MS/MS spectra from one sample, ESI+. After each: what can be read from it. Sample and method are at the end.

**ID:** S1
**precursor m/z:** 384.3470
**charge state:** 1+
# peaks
- 55.0546 / 25
- 57.0702 / 50 C4H9+
- 67.0544 / 25
- 69.0700 / 59 C5H9+
- 71.0856 / 28
- 72.0808 / 156 C4H10N+
- 81.0699 / 38
- 83.0854 / 22
- 86.0964 / 1000 C5H12N+
- 95.0856 / 41 C7H11+
- 132.1020 / 64 C6H14NO2+
- 146.1176 / 449 C7H16NO2+
- 324.3266 / 54 C21H42NO+ (C2H4O2 lost)
Result: Ion C23H46NO3+, likely [M+H]+ of C23H45NO3; structure open. Confidence 0.97. RT = 209 s

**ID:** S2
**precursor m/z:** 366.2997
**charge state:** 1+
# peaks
- 55.0546 / 33
- 67.0544 / 102 C5H7+
- 69.0700 / 34
- 81.0699 / 100 C6H9+
- 85.0761 / 41
- 95.0856 / 87 C7H11+
- 104.0706 / 1000 C4H10NO2+
- 126.0550 / 65 C6H8NO2+
- 138.0550 / 101 C7H8NO2+
- 144.0656 / 88 C6H10NO3+
- 186.0761 / 104
- 204.0868 / 85
- 306.2794 / 38
- 366.2996 / 122 precursor
Result: Ion formula C22H40NO3+; adduct and structure open. Confidence 0.99. RT = 196 s

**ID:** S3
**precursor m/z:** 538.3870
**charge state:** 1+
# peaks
- 57.0702 / 45 C4H9+
- 60.0811 / 155 C3H10N+
- 71.0731 / 56
- 86.0965 / 430 C5H12N+
- 98.9842 / 46 H4O4P+
- 104.1070 / 1000 C5H14NO+
- 124.9999 / 250 C2H6O4P+
- 148.0039 / 157
- 184.0735 / 606 C5H15NO4P+
- 397.3679 / 77 C25H49O3+
- 413.2660 / 39
- 520.2693 / 43
- 520.3757 / 40 C27H55NO6P+ (H2O lost)
- 538.3908 / 127 precursor
Result: Ion formula C27H57NO7P+; adduct and structure open. Likely class: Glycerophospholipids. Confidence 1.00. RT = 202 s

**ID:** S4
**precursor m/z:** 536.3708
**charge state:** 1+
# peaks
- 55.0546 / 123 C4H7+
- 60.0811 / 161 C3H10N+
- 62.0603 / 196 C2H8NO+
- 69.0700 / 126 C5H9+
- 81.0699 / 89 C6H9+
- 83.0856 / 96 C6H11+
- 86.0965 / 562 C5H12N+
- 95.0856 / 90 C7H11+
- 98.9842 / 91 H4O4P+
- 104.1070 / 1000 C5H14NO+
- 124.9999 / 322 C2H6O4P+
- 184.0735 / 839 C5H15NO4P+
- 395.3520 / 552 C25H47O3+
- 536.3640 / 247
Result: Ion formula C27H55NO7P+; adduct and structure open. Confidence 1.00. RT = 191 s

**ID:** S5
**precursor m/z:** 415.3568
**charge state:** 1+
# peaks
- 55.0546 / 61 C4H7+
- 57.0702 / 62 C4H9+
- 67.0543 / 62 C5H7+
- 69.0700 / 67 C5H9+
- 81.0699 / 226 C6H9+
- 83.0855 / 53 C6H11+
- 93.0699 / 66 C7H9+
- 95.0855 / 191 C7H11+
- 107.0855 / 71 C8H11+
- 109.1012 / 78 C8H13+
- 157.1012 / 53 C12H13+
- 175.1118 / 70 C12H15O+
- 397.3460 / 73 C28H45O+ (H2O lost)
- 415.3567 / 1000 precursor
Result: Ion C28H47O2+, likely [M+H]+ of C28H46O2; structure open. Confidence 0.84. RT = 208 s.
Candidates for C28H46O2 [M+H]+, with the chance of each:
  7-Ketocampesterol, CC(C)C(C)CCC(C)C1CCC2C3C(=O)C=C4CC(O)CCC4(C)C3CCC12C 12%
  CC(C)C(C)CCC(C)C1CCC2C3C(C=O)=C4CC(O)CCC4(C)C3CCC12C 10%
  5a-Campestan-3,6-dion, CC(C)C(C)CCC(C)C1CCC2C3CC(=O)C4CC(=O)CCC4(C)C3CCC12C 4%
  CCC(CCCC1CCC2C3C(=O)C=C4CC(O)CCC4(C)C3CCC12C)C(C)C 4%
  CC(CCCC(C)(C)C)C1CCC2C3C(=O)C=C4CC(O)CCC4(C)C3CCC12C 3%
  none of these 67%

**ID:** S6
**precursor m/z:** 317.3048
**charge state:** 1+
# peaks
- 55.0546 / 46
- 56.0498 / 34
- 57.0338 / 1000 C3H5O+
- 57.0702 / 747 C4H9+
- 67.0544 / 40
- 69.0700 / 42 C5H9+
- 71.0856 / 498 C5H11+
- 75.0441 / 789 C3H7O2+
- 81.0699 / 35
- 85.1012 / 276 C6H13+
- 91.0543 / 57
- 93.0547 / 598 C3H9O3+
- 98.0602 / 31
- 105.0699 / 45
Result: Tentative: MG O-16:0 (C19H40O3, [M+H]+). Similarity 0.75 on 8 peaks. RT = 198 s

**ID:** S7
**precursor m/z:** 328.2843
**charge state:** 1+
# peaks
- 57.0702 / 219 C4H9+
- 62.0603 / 929 C2H8NO+
- 67.0544 / 48 C5H7+
- 69.0700 / 28
- 71.0856 / 115 C5H11+
- 81.0700 / 57 C6H9+
- 83.0856 / 32
- 85.1012 / 61 C6H13+
- 90.0550 / 1000 C3H8NO2+
- 95.0856 / 96 C7H11+
- 109.1012 / 38
- 310.3108 / 31
- 311.2946 / 92
- 328.2858 / 26 precursor
Result: Ion C19H38NO3+, likely [M+H]+ of C19H37NO3; structure open. Confidence 0.97. RT = 195 s.
Candidates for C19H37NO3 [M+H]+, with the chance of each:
  Ala-C16:0, CCCCCCCCCCCCCCCC(=O)NC(C)C(=O)O 27%
  C16:0-NAGME, CCCCCCCCCCCCCCCC(=O)NCC(=O)OC 5%
  none of these 68%

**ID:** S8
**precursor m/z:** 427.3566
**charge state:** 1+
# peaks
- 55.0546 / 324 C4H7+
- 57.0702 / 91 C4H9+
- 67.0544 / 71 C5H7+
- 69.0700 / 270 C5H9+
- 71.0857 / 66 C5H11+
- 81.0699 / 186 C6H9+
- 83.0855 / 479 C6H11+
- 93.0700 / 56 C7H9+
- 95.0855 / 78 C7H11+
- 97.0649 / 66 C6H9O+
- 97.1011 / 73 C7H13+
- 107.0856 / 62 C8H11+
- 409.3467 / 48 C29H45O+ (H2O lost)
- 427.3560 / 1000 precursor
Result: Ion C29H47O2+, likely [M+H]+ of C29H46O2; structure open. Likely class: Steroids and steroid derivatives. Confidence 0.94. RT = 210 s.
Candidates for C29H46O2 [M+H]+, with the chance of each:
  6-Hydroxystigmasta-4,22-dien-3-one, CCC(C=CC(C)C1CCC2C3CC(O)C4=CC(=O)CCC4(C)C3CCC12C)C(C)C 10%
  7-Oxostigmasterol, CCC(C=CC(C)C1CCC2C3C(=O)C=C4CC(O)CCC4(C)C3CCC12C)C(C)C 10%
  CCC(C=CC(C)C1CCC2C3CC(=O)C4CC5OC5CC4(C)C3CCC12C)C(C)C 7%
  CCC(C=CC(C)C1CCC2C3CC=C4CC(O)CC(=O)C4(C)C3CCC12C)C(C)C 4%
  none of these 69%

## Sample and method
Organism or sample type: Mus musculus
Instrument: Q Exactive
This injection: health: Chagas disease; setting: ileum; time: 89 days post infection; treatment: Trypanosoma cruzi infection; material: small intestine tissue; distance from anus: 15 cm; method: C8 reverse phase, positive mode, Q Exactive ddMS2
Data set: Mice GIMap Small-Intestine Positive
